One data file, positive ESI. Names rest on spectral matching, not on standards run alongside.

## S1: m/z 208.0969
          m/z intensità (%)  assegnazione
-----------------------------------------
       79.021             6
       80.050            36      C5H6N+
       83.049             6      C5H7O+
       84.045             5     C4H6NO+
       84.081            14     C5H10N+
       86.097            11
       98.060            18     C5H8NO+
      108.044             6     C6H6NO+
      111.044             5 C6H7O2+ loss of C5H7NO
      117.057            12     C8H7N+•
      118.065             9 C8H8N+ loss of C3H6O3
      120.081             6 C8H10N+ loss of C3H4O3
      129.054             6 C6H9O3+ loss of C5H5N
      129.102             8
      131.073             6
      136.112            14 C9H14N+ loss of C2O3
      144.066            45 C6H10NO3+ loss of C5H4
      144.102             9
      146.096            20 C10H12N+ loss of CH2O3
      149.027            10
      164.107           100 C10H14NO+ loss of CO2
      208.097            99   precursor
Annotation: The ion is C11H14NO3+. It comes off at 0.9 min.

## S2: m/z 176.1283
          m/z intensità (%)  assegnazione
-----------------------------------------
       75.044             1     C3H7O2+
       85.029            13 C4H5O2+ loss of C4H13NO
      100.112             4 C6H14N+ loss of C2H4O3
      117.055            17 C5H9O3+ loss of C3H9N
      144.102             3 C7H14NO2+ loss of CH4O
      176.128           100   precursor
Annotation: The ion is C8H18NO3+. It comes off at 0.8 min.
Chance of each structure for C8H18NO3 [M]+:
0.10 [(2R)-2-hydroxy-4-methoxy-4-oxobutyl]-trimethylazanium, COC(=O)CC(O)C[N+](C)(C)C
0.03 (3-carboxy-2-methoxypropyl)-trimethylazanium, COC(CC(=O)O)C[N+](C)(C)C
0.87 something else

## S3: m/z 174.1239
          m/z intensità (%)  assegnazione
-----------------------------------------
       86.060             4 C4H8NO+ loss of C3H8N2O
       87.044            14 C4H7O2+ loss of C3H9N3
       88.087             2 C3H10N3+ loss of C4H6O2
      104.071             8 C4H10NO2+ loss of C3H6N2
      114.055            14 C5H8NO2+ loss of C2H8N2
      125.071             1 C6H9N2O+ loss of CH7NO
      143.082             2 C6H11N2O2+ loss of CH5N
      156.113             1 C7H14N3O+ loss of H2O
      174.124           100   precursor
Annotation: The ion is C7H16N3O2+. Likely class: Carboxylic acids and derivatives. It comes off at 1.0 min.

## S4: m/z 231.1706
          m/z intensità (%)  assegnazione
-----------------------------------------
       84.081            52     C5H10N+
       86.097            14     C5H12N+
       88.039            35    C3H6NO2+
      100.039            10    C4H6NO2+
      100.076            95    C5H10NO+
      116.071           100   C5H10NO2+
      125.071             7    C6H9N2O+
      126.055             7    C6H8NO2+
      126.091             7    C7H12NO+
      126.103             8
      127.087            26   C6H11N2O+
      129.102            17   C6H13N2O+
      130.086            17   C6H12NO2+
      132.102             9 C6H14NO2+ loss of C5H9NO
      158.081            20 C7H12NO3+ loss of C4H11N
      171.076            35
      172.097            11 C8H14NO3+ loss of C3H9N
      185.092             6
      196.060            65
      213.087            16
      214.118             6
      231.170            90   precursor
Annotation: Ion C11H23N2O3+, likely [M+H]+ of C11H22N2O3; structure open. Likely class: Carboxylic acids and derivatives. It comes off at 0.9 min.

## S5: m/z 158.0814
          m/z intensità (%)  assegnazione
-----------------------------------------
       97.008             6
      100.039           100 C4H6NO2+ loss of C3H6O
      106.992             6
      125.003            13
      126.055            28 C6H8NO2+ loss of CH4O
      158.081            14   precursor
Annotation: The ion is C7H12NO3+. It comes off at 0.9 min.

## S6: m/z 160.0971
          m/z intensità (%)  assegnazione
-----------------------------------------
       83.049             6 C5H7O+ loss of C2H7NO2
       88.076             3 C4H10NO+ (piece *CCNC(C)=O)
      101.060            81 C5H9O2+ (piece *CCCCC(=O)O)
      113.964             3
      114.055            13 C5H8NO2+ loss of C2H6O
      114.091             3 C6H12NO+ loss of CH2O2
      160.097           100   precursor
Annotation: Level 2: C2:0 N-Acyl 5-aminovaleric acid | C7H13NO3 | [M+H]+ | CC(=O)NCCCCC(=O)O. Belongs to Fatty Acyls. It comes off at 0.8 min.

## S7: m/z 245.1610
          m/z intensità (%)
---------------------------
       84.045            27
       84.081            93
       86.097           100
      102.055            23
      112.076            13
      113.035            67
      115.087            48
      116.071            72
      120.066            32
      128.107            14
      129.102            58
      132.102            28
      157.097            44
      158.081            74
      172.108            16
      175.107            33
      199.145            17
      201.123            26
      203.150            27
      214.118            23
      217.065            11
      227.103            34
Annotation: Not annotated. It comes off at 1.0 min.

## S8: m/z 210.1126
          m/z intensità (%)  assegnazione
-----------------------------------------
       76.040             1
       84.045             2     C4H6NO+
       84.081             5     C5H10N+
       86.097             5     C5H12N+
      112.051             1
      121.089            21    C8H11N+•
      129.018             3
      129.102             3
      147.029             2
      148.019             1
      150.091            34 C9H12NO+ loss of C2H4O2
      151.040             2
      157.013             2
      164.071             2 C9H10NO2+ loss of C2H6O
      175.119             1
      178.087             1
      192.102             1 C11H14NO2+ loss of H2O
      195.033             3
      210.113           100   precursor
Annotation: The ion is C11H16NO3+. It comes off at 0.9 min.

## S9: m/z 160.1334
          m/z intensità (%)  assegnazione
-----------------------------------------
       86.060             4 C4H8NO+ loss of C4H10O
       87.044             6 C4H7O2+ loss of C4H11N
       88.039             2 C3H6NO2+ loss of C5H12
       88.087             3
       90.055            21 C3H8NO2+ loss of C5H10
      100.087            10
      101.060            12 C5H9O2+ loss of C3H9N
      101.070             2
      104.071             6 C4H10NO2+ loss of C4H8
      113.964             3
      114.055             3
      115.050             7
      125.071             2
      131.974             2
      142.086             2
      142.098             6
      143.082             5
      160.133           100   precursor
Annotation: The ion is C8H18NO2+. It comes off at 0.8 min.

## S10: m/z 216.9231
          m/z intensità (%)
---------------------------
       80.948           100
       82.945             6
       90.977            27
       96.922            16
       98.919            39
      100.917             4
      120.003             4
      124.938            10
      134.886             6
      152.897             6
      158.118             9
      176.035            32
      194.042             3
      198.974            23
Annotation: Unknown. It comes off at 0.7 min.

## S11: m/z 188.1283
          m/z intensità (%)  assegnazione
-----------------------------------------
       80.050             2      C5H6N+
       84.044             2
       84.081            12     C5H10N+
       85.065             3      C5H9O+
       86.097             2     C5H12N+
      102.091             2
      107.073             3
      114.055            17 C5H8NO2+ loss of C4H10O
      128.071             7 C6H10NO2+ loss of C3H8O
      129.054             2 C6H9O3+ loss of C3H9N
      129.102             3
      142.086            16 C7H12NO2+ loss of C2H6O
      144.114             2
      144.138            51 C8H18NO+ loss of CO2
      165.007             2
      173.051             6
      188.128           100   precursor
Annotation: The ion is C9H18NO3+. It comes off at 0.8 min.

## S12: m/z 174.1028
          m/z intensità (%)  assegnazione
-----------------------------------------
       80.050            34 C5H6N+ loss of C5H6N2
       95.060           100 C5H7N2+ loss of C5H5N
      132.889             4
      150.900             4
      162.025             4
      174.102            59   precursor
Annotation: The ion is C10H12N3+. It comes off at 0.6 min.

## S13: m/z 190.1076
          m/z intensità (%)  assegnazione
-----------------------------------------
       82.065             2      C5H8N+
       84.045             2     C4H6NO+
       85.029            25     C4H5O2+
       85.065             6      C5H9O+
       86.060             5     C4H8NO+
       99.044             2 C5H7O2+ loss of C3H9NO2
       99.068             6
      103.039             2 C4H7O3+ loss of C4H9NO
      113.060             2 C6H9O2+ loss of C2H7NO2
      114.092            10 C6H12NO+ loss of C2H4O3
      130.050             6 C5H8NO3+ loss of C3H8O
      130.977             8
      131.034            17 C5H7O4+ loss of C3H9N
      131.070             9 C6H11O3+ loss of C2H5NO
      144.065             1 C6H10NO3+ loss of C2H6O
      144.102             8 C7H14NO2+ loss of CH2O2
      144.138             9
      158.082             3 C7H12NO3+ loss of CH4O
      172.097             1 C8H14NO3+ loss of H2O
      172.999             2
      184.997             5
      190.108           100   precursor
Annotation: The ion is C8H16NO4+. It comes off at 0.8 min.

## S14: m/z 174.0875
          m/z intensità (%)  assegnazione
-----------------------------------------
       84.081             3
      114.055           100 C5H8NO2+ loss of CH4N2O
      128.071             6
      130.086             3
      174.088            12   precursor
Annotation: Ion C6H12N3O3+, likely [M+H]+ of C6H11N3O3; structure open. It comes off at 0.9 min.
Chance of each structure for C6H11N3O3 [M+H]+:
0.34 2-oxoarginine, N=C(N)NCCCC(=O)C(=O)O
0.66 something else

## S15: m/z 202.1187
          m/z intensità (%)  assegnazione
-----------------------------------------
       84.045             2     C4H6NO+
       84.081             5     C5H10N+
       86.097             6     C5H12N+
       88.076            26    C4H10NO+
       88.087             7    C3H10N3+
       99.092             2    C5H11N2+
      114.055            14 C5H8NO2+ loss of C3H8N2O
      115.039             7 C5H7O3+ loss of C3H9N3
      124.051             2 C5H6N3O+ loss of C3H10O2
      127.087             3 C6H11N2O+ loss of C2H5NO2
      128.071             5 C6H10NO2+ loss of C2H6N2O
      129.102             2 C6H13N2O+ loss of C2H3NO2
      132.066             3 C5H10NO3+ loss of C3H6N2
      140.118             5 C7H14N3+ loss of CH2O3
      142.087             4 C7H12NO2+ loss of CH4N2O
      156.102             4
      156.114             2 C7H14N3O+ loss of CH2O2
      158.129            14 C7H16N3O+ loss of CO2
      171.076             2 C7H11N2O3+ loss of CH5N
      174.124             5 C7H16N3O2+ loss of CO
      175.119             2
      202.119           100   precursor
Annotation: Ion C8H16N3O3+, likely [M+H]+ of C8H15N3O3; structure open. It comes off at 0.9 min.
Chance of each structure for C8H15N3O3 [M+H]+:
0.35 5-(3,3'-dimethylguanidino)-2-oxopentanoate, CN=C(NC)NCCCC(=O)C(=O)O
0.04 2-Oxo-5-(3,3-dimethylguanidine-1-yl)pentanoic acid, CN(C)C(N)=NCCCC(=O)C(=O)O
0.61 something else

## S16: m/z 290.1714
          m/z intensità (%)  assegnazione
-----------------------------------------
       84.045             5     C4H6NO+
       84.081             6     C5H10N+
       86.097            94     C5H12N+
      101.071             9    C4H9N2O+
      120.066            17   C4H10NO3+
      129.102             8   C6H13N2O+
      142.123             5    C8H16NO+
      143.118           100   C7H15N2O+
      157.134            23   C8H17N2O+
      159.076             8  C6H11N2O3+
      160.097            13   C7H14NO3+
      171.113            39  C8H15N2O2+
      173.093            11  C7H13N2O3+
      173.129            69  C8H17N2O2+
      177.087            20  C6H13N2O4+
      185.129            19  C9H17N2O2+
      187.108             8  C8H15N2O3+
      187.144             7  C9H19N2O2+
      191.103             6 C7H15N2O4+ loss of C5H9NO
      201.123            18 C9H17N2O3+ loss of C3H7NO2
      215.139             6 C10H19N2O3+ loss of C2H5NO2
      272.161            13 C12H22N3O4+ loss of H2O
Annotation: Ion C12H24N3O5+, likely [M+H]+ of C12H23N3O5; structure open. It comes off at 1.0 min.

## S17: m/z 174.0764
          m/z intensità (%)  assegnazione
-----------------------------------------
      114.055           100 C5H8NO2+ loss of C2H4O2
      128.071             8 C6H10NO2+ loss of CH2O2
      130.086             5 C6H12NO2+ loss of CO2
Annotation: Ion C7H12NO4+, likely [M+H]+ of C7H11NO4; structure open. Likely class: Carboxylic acids and derivatives. It comes off at 0.8 min.

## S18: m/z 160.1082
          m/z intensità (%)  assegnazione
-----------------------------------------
       86.060            10 C4H8NO+ loss of C2H6N2O
       87.044             8 C4H7O2+ loss of C2H7N3
      100.076           100 C5H10NO+ loss of CH4N2O
      101.060            11 C5H9O2+ loss of CH5N3
      104.071             7 C4H10NO2+ loss of C2H4N2
      113.964             7
      114.055            17 C5H8NO2+ loss of CH6N2
      128.071             4
      131.974             3
      160.108            53   precursor
Annotation: Ion C6H14N3O2+, likely [M+H]+ of C6H13N3O2; structure open. It comes off at 0.9 min.

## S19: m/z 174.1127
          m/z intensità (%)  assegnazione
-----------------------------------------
      114.055           100 C5H8NO2+ loss of C3H8O
      128.071            17 C6H10NO2+ loss of C2H6O
      130.086            20 C6H12NO2+ loss of C2H4O
      174.112            60   precursor
Annotation: Ion C8H16NO3+, likely [M+H]+ of C8H15NO3; structure open. It comes off at 0.7 min.
Chance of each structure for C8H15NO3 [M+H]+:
0.32 CC(=O)CC(C)NC(C)C(=O)O
0.05 CC(O)C(NC1CCC1)C(=O)O (in silico)
0.63 something else

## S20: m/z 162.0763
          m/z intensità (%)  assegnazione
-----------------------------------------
       84.045           100 C4H6NO+ loss of C2H6O3
       84.960             6
       85.029             6 C4H5O2+ loss of C2H7NO2
       98.060             8 C5H8NO+ loss of CH2O2 + H2O
      100.076            13
      102.055             4 C4H8NO2+ (piece *CCC(N)C(=O)O)
      102.091             9
      103.039            22 C4H7O3+ loss of C2H5NO
      116.071            81 C5H10NO2+ loss of CH2O2
      118.086             5
      130.050            38 C5H8NO3+ loss of CH4O
      144.066             9 C6H10NO3+ loss of H2O
      145.050            12 C6H9O4+ loss of NH3
      162.076            14   precursor
Annotation: [M+H]+, C6H11NO4, COC(=O)CCC(N)C(=O)O, Glutamic acid gamma methyl ester [level 2]. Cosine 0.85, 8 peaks. It comes off at 0.8 min.

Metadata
Study organism: Coral
MS platform: Q Exactive
Data set: Coral Organelles
Tags: Coral, non-targted metabolomics
Accession: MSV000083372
